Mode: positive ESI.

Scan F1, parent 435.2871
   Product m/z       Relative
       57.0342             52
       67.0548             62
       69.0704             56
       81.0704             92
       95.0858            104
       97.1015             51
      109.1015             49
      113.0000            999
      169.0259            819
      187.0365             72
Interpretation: C22H44O6P+; most likely C22H43O6P as [M+H]+. No structure assigned. (p = 0.98). Retention 3.8 min.
Ranked candidates for C22H43O6P [M+H]+: CCCCCCCCC=CCCCCCCC=COCC(O)COP(=O)(O)OC (in silico) 15%; something else 85%

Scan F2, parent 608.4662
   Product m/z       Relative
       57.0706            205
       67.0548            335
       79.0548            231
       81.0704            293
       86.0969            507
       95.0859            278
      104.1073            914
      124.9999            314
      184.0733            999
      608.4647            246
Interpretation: Level 3: LPC 24:0 | C32H66NO7P | [M+H]+. The spectrum gives chain length, not branching or attachment site. Retention 3.8 min.

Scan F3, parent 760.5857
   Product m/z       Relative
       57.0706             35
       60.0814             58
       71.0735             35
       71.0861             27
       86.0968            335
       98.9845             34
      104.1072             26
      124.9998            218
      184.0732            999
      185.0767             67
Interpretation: The ion is C42H83NO8P+. Class: Glycerophospholipids. (p = 0.99). Retention 3.8 min.

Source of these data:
Instrument: Q Exactive Plus
Method: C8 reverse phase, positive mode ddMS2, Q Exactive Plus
Run type: pooled QC
Study: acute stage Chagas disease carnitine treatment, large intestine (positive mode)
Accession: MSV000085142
